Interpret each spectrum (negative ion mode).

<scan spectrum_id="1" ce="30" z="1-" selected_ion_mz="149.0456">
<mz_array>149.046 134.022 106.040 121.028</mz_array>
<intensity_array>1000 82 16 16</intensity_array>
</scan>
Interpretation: Ion formula C5H9O5-; adduct and structure open. Another ion of the same compound would help confirm this. Retention 0.6 min.

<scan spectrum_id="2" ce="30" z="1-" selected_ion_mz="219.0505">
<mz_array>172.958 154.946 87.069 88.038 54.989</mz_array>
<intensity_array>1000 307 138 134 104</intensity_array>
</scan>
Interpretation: Unassigned. Retention 0.6 min.

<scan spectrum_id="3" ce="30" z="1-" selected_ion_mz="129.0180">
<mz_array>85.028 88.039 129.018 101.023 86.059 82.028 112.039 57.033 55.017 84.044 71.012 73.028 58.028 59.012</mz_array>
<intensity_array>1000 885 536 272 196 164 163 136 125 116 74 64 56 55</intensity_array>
<assignment>"C4H5O2- (loss of CO2)" "" "C5H5O4- (precursor)" "C4H5O3- (loss of CO)" "" "" "" "C3H5O- (loss of C2O3)" "C3H3O- (loss of C2H2O3)" "" "C3H3O2- (loss of C2H2O2)" "C3H5O2- (loss of C2O2)" "" "C2H3O2- (loss of C3H2O2)"</assignment>
</scan>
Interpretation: Likely formula C5H6O4 ([M-H]-, ion C5H5O4-). Retention 0.7 min.
Possible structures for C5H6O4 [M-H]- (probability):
- 9% 4,5-Dioxopentanoic acid, O=CC(=O)CCC(=O)O
- 6% CC1=C(O)C(=O)OC1O (in silico)
- 85% not listed

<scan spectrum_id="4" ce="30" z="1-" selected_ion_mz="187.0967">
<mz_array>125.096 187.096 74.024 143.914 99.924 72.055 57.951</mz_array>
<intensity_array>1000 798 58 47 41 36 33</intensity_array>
<assignment>"C8H13O- (loss of CH2O3)" "C9H15O4- (precursor)" "" "" "" "" ""</assignment>
</scan>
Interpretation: Likely formula C9H16O4 ([M-H]-, ion C9H15O4-). Class: Fatty Acyls. Retention 0.7 min.
Possible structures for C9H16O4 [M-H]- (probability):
- 20% Azelaic acid, O=C(O)CCCCCCCC(=O)O
- 15% 3,4-dimethylheptanedioic acid, CC(CCC(=O)O)C(C)CC(=O)O
- 4% 4-methyloctanedioic acid, CC(CCCC(=O)O)CCC(=O)O
- 61% not listed

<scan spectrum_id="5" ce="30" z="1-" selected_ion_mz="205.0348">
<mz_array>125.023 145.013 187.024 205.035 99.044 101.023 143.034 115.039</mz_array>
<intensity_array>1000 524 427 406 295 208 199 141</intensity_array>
<assignment>"C6H5O3- (loss of CH4O4)" "C5H5O5- (loss of C2H4O2)" "C7H7O6- (loss of H2O)" "C7H9O7- (precursor)" "C5H7O2-" "C4H5O3-" "C6H7O4- (loss of CH2O3)" "C5H7O3- (loss of C2H2O4)"</assignment>
</scan>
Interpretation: Ion formula C7H9O7-; adduct and structure open. Retention 1.1 min.

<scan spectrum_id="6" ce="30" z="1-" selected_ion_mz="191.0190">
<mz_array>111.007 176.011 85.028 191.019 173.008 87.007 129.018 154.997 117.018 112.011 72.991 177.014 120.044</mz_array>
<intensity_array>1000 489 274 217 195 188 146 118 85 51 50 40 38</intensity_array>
<assignment>"C5H3O3- (loss of CH4O4)" "" "C4H5O2-" "C6H7O7- (precursor)" "C6H5O6- (loss of H2O)" "C3H3O3-" "C5H5O4- (loss of CH2O3)" "" "C4H5O4- (loss of C2H2O3)" "" "C2HO3-" "" ""</assignment>
</scan>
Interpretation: Ion formula C6H7O7-; adduct and structure open. Retention 1.1 min.

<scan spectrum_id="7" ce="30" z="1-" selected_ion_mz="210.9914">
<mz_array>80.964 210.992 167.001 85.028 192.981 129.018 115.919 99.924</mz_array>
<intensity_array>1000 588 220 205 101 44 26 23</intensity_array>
<assignment>"HO3S-" "C5H7O7S- (precursor)" "C4H7O5S- (loss of CO2)" "C4H5O2-" "C5H5O6S- (loss of H2O)" "C5H5O4- (loss of H2O3S)" "" ""</assignment>
</scan>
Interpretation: Likely formula C5H8O7S ([M-H]-, ion C5H7O7S-). Retention 1.1 min.
Possible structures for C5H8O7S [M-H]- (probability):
- 7% 2-(sulfomethyl)butanedioic acid, O=C(O)CC(CS(=O)(=O)O)C(=O)O
- 6% 3-sulfopentanedioic acid, O=C(O)CC(CC(=O)O)S(=O)(=O)O
- 87% not listed

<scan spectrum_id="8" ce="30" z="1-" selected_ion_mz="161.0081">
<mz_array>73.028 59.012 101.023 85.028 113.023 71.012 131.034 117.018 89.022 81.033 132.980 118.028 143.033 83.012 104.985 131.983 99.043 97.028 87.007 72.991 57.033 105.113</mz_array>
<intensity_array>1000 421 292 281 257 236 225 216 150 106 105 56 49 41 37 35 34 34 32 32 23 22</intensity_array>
<assignment>"C3H5O2- (loss of C2O4)" "C2H3O2-" "" "" "" "C3H3O2- (loss of C2H2O4)" "" "C4H5O4- (loss of CO2)" "C3H5O3- (loss of C2O3)" "" "" "" "" "C4H3O2- (loss of CH2O4)" "" "" "" "" "" "" "" ""</assignment>
</scan>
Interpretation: Ion formula C5H5O6-; adduct and structure open. Another ion of the same compound would help confirm this. Retention 1.2 min.

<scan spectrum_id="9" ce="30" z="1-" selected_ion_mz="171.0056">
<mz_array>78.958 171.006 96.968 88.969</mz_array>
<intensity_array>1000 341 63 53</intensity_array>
<assignment>"O3P- (loss of C3H8O3)" "C3H8O6P- (precursor)" "H2O4P- (loss of C3H6O2)" ""</assignment>
</scan>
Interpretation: Likely formula C3H9O6P ([M-H]-, ion C3H8O6P-). Retention 1.2 min.
Possible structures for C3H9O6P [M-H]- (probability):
- 14% Glycerol 3-phosphate, O=P(O)(O)OCC(O)CO
- 6% Glycerol 2-phosphate, O=P(O)(O)OC(CO)CO
- 5% 1,1-dihydroxypropan-2-yl dihydrogen phosphate, CC(OP(=O)(O)O)C(O)O
- 75% not listed

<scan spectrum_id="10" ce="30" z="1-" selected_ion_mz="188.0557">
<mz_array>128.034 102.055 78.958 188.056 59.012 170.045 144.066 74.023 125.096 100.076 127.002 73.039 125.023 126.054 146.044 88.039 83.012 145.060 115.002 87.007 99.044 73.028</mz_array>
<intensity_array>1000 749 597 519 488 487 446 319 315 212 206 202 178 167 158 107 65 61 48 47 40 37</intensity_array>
<assignment>"C5H6NO3- (loss of C2H4O2)" "C4H8NO2- (loss of C3H2O3)" "" "C7H10NO5- (precursor)" "C2H3O2-" "C7H8NO4- (loss of H2O)" "C6H10NO3- (loss of CO2)" "C2H4NO2-" "" "C5H10NO- (loss of C2O4)" "C5H3O4- (loss of C2H7NO)" "" "C6H5O3- (loss of CH5NO2)" "C6H8NO2- (loss of CH2O3)" "C5H8NO4- (loss of C2H2O)" "C3H6NO2-" "C4H3O2-" "" "C4H3O4- (loss of C3H7NO)" "C3H3O3-" "C5H7O2- (loss of C2H3NO3)" ""</assignment>
</scan>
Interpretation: Ion formula C7H10NO5-; adduct and structure open. Retention 1.3 min.

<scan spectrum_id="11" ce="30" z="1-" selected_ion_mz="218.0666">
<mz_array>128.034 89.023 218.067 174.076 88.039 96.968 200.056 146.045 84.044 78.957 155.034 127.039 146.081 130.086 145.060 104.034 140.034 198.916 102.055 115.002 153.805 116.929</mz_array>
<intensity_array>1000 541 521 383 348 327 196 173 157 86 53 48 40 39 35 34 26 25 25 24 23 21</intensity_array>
<assignment>"C5H6NO3- (loss of C3H6O3)" "C3H5O3-" "C8H12NO6- (precursor)" "C7H12NO4- (loss of CO2)" "C3H6NO2-" "" "C8H10NO5- (loss of H2O)" "C5H8NO4- (loss of C3H4O2)" "C4H6NO-" "" "C7H7O4- (loss of CH5NO2)" "C6H7O3- (loss of C2H5NO3)" "" "" "" "" "" "" "" "" "" ""</assignment>
</scan>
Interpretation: Ion formula C8H12NO6-; adduct and structure open. Class: Carboxylic acids and derivatives. Retention 1.3 min.

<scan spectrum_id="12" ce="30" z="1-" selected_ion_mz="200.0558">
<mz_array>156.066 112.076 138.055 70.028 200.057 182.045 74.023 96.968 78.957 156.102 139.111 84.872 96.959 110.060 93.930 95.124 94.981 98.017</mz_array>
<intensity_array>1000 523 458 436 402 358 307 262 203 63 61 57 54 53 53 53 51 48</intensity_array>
<assignment>"C7H10NO3- (loss of CO2)" "C6H10NO- (loss of C2O4)" "C7H8NO2- (loss of CH2O3)" "C3H4NO-" "" "C8H8NO4- (loss of H2O)" "C2H4NO2-" "" "" "" "" "" "" "C6H8NO- (loss of C2H2O4)" "" "" "" ""</assignment>
</scan>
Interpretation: Ion formula C8H10NO5-; adduct and structure open. Retention 1.3 min.

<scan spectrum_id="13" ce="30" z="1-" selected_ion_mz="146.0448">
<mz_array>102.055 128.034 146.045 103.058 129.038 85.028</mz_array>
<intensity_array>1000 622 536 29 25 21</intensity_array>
<assignment>"C4H8NO2- (loss of CO2)" "C5H6NO3- (loss of H2O)" "C5H8NO4- (precursor)" "" "" ""</assignment>
</scan>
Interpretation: Ion formula C5H8NO4-; adduct and structure open. Retention 1.3 min.

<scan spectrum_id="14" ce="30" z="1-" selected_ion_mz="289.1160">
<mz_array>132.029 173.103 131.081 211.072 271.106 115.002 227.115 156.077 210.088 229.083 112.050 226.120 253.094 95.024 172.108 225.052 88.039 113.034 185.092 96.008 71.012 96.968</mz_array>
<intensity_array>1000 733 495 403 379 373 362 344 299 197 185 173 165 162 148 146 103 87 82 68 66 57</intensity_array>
<assignment>"C4H6NO4-" "C6H13N4O2-" "C5H11N2O2-" "C9H11N2O4- (loss of CH6N2O2)" "" "C4H3O4-" "C9H15N4O3- (loss of CH2O3)" "C6H10N3O2-" "C9H12N3O3- (loss of CH5NO3)" "C9H13N2O5- (loss of CH4N2O)" "C4H6N3O-" "" "C10H13N4O4- (loss of 2 H2O)" "C4H3N2O-" "C7H14N3O2-" "C9H9N2O5- (loss of CH8N2O)" "C3H6NO2-" "C4H5N2O2-" "C8H13N2O3-" "C4H2NO2-" "C3H3O2-" ""</assignment>
</scan>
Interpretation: Best structure, with high confidence: Argininosuccinic acid, N=C(NCCCC(N)C(=O)O)NC(CC(=O)O)C(=O)O (C10H18N4O6, [M-H]-). Retention 1.3 min.
Possible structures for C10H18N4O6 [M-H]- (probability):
- 99% Argininosuccinic acid, N=C(NCCCC(N)C(=O)O)NC(CC(=O)O)C(=O)O
- 1% not listed

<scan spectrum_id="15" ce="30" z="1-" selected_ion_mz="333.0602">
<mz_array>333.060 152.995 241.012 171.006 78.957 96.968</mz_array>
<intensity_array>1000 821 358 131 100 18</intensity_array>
<assignment>"" "C3H6O5P-" "C6H10O8P- (loss of C3H8O3)" "C3H8O6P-" "O3P-" ""</assignment>
</scan>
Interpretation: Likely formula C9H19O11P ([M-H]-, ion C9H18O11P-). Retention 1.3 min.
Possible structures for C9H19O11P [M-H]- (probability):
- 49% Glycerylphosphoinositol, O=P(O)(OCC(O)CO)OC1C(O)C(O)C(O)C(O)C1O
- 7% O=P(O)(OCC(O)CO)OC1OC(CO)C(O)C(O)C1O
- 3% O=P(O)(OC(CO)CO)OC1C(O)C(O)C(O)C(O)C1O (in silico)
- 41% not listed

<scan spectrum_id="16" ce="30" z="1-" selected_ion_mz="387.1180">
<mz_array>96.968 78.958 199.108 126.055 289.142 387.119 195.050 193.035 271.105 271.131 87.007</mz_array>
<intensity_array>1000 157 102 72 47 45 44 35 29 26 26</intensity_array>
<assignment>"H2O4P-" "O3P-" "" "C6H8NO2-" "" "" "" "" "" "" ""</assignment>
</scan>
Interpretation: Ion formula C12H24N2O10P-; adduct and structure open. Retention 1.3 min.

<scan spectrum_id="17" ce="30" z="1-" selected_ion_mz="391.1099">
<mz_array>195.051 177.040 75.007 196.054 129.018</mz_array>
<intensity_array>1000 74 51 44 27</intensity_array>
<assignment>"C6H11O7-" "C6H9O6-" "C2H3O3-" "" ""</assignment>
</scan>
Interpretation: Ion formula C12H23O14-; adduct and structure open. Retention 1.3 min.

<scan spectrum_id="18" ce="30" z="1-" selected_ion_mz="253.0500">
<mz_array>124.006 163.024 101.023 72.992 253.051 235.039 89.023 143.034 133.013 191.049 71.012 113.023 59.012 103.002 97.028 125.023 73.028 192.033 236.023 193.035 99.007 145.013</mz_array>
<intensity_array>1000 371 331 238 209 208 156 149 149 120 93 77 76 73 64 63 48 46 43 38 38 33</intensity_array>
<assignment>"" "" "C4H5O3-" "C2HO3-" "" "" "C3H5O3-" "C6H7O4-" "" "" "C3H3O2-" "C5H5O3-" "C2H3O2-" "C3H3O4-" "C5H5O2-" "C6H5O3-" "C3H5O2-" "" "" "" "" ""</assignment>
</scan>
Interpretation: Ion formula C8H14O7P-; adduct and structure open. Possibly formed in the source. Retention 1.4 min.

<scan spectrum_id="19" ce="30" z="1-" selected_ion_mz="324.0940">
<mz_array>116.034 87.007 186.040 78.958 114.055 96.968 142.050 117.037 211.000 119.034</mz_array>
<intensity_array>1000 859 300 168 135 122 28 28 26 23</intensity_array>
<assignment>"C4H6NO3-" "C3H3O3-" "C7H8NO5-" "" "C5H8NO2-" "" "" "" "" ""</assignment>
</scan>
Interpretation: C11H19NO10, seen as [M-H]-. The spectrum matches N-Glycolylneuraminic acid, O=C(CO)NC1C(O)CC(O)(C(=O)O)OC1C(O)C(O)CO (MSI level 2). Retention 1.4 min.

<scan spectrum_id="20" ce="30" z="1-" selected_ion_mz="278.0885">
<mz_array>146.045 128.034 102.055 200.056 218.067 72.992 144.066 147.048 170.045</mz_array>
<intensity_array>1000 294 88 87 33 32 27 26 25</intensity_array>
<assignment>"C5H8NO4-" "C5H6NO3-" "C4H8NO2-" "C8H10NO5- (loss of C2H6O3)" "" "" "" "" ""</assignment>
</scan>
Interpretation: Likely formula C10H17NO8 ([M-H]-, ion C10H16NO8-). Retention 1.4 min.

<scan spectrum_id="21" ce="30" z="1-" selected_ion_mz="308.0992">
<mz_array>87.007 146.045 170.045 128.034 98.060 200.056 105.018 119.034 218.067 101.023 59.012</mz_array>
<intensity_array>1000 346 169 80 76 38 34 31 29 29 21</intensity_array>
<assignment>"C3H3O3-" "" "C7H8NO4-" "" "C5H8NO-" "" "" "C4H7O4-" "" "C4H5O3-" "C2H3O2-"</assignment>
</scan>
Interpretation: C11H19NO9, [M-H]-: N-acetylneuraminate or an isomer (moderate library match). CC(=O)NC1C(O)CC(O)(C(=O)O)OC1C(O)C(O)CO Alternative with the same formula: Aceneuramic acid (CC(=O)NC(C(O)CC(=O)C(=O)O)C(O)C(O)C(O)CO). Retention 1.4 min.

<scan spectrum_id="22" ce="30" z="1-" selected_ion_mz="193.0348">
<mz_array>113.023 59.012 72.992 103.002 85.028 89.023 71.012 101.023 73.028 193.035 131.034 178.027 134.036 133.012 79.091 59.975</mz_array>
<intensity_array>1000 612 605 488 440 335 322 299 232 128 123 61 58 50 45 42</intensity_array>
<assignment>"C5H5O3- (loss of CH4O4)" "C2H3O2-" "C2HO3-" "C3H3O4- (loss of C3H6O3)" "C4H5O2-" "C3H5O3-" "C3H3O2-" "C4H5O3- (loss of C2H4O4)" "C3H5O2-" "C6H9O7- (precursor)" "C5H7O4- (loss of CH2O3)" "" "" "C4H5O5- (loss of C2H4O2)" "" ""</assignment>
</scan>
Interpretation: Ion formula C6H9O7-; adduct and structure open. Retention 1.4 min.

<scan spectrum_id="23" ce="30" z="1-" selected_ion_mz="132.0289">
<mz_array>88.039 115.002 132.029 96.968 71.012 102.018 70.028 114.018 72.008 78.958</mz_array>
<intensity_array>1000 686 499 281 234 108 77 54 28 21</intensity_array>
<assignment>"C3H6NO2- (loss of CO2)" "C4H3O4- (loss of NH3)" "C4H6NO4- (precursor)" "" "C3H3O2- (loss of CH3NO2)" "C3H4NO3- (loss of CH2O)" "C3H4NO- (loss of CH2O3)" "C4H4NO3- (loss of H2O)" "" ""</assignment>
</scan>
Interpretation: Ion formula C4H6NO4-; adduct and structure open. Retention 1.4 min.

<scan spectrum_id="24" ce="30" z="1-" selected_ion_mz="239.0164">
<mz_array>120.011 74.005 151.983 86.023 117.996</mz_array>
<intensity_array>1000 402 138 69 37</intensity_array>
<assignment>"C3H6NO2S-" "C2H4NS-" "C3H6NO2S2- (loss of C3H5NO2)" "C3H4NO2-" "C3H4NO2S-"</assignment>
</scan>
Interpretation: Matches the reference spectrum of Cystine. Formula C6H12N2O4S2, ion [M-H]-, structure NC(CSSCC(N)C(=O)O)C(=O)O. Retention 1.4 min.

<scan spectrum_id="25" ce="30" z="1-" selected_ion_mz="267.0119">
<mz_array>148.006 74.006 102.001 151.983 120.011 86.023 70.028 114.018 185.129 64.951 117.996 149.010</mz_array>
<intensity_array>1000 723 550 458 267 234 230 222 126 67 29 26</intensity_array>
<assignment>"C4H6NO3S-" "C2H4NS-" "C3H4NOS-" "C3H6NO2S2-" "C3H6NO2S-" "C3H4NO2-" "C3H4NO-" "C4H4NO3-" "" "HS2-" "" ""</assignment>
</scan>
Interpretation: Ion formula C7H11N2O5S2-; adduct and structure open. Retention 1.4 min.

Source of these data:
Species: Mus musculus
Instrument: Thermo Q Exactive Orbitrap
Study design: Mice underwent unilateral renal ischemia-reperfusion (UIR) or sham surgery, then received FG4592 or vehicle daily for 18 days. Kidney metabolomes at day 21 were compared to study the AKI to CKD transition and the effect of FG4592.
Sample: strain: C57BL/6; treatment: sham surgery; time: day 21 after surgery; material: kidney; method: negative mode
Data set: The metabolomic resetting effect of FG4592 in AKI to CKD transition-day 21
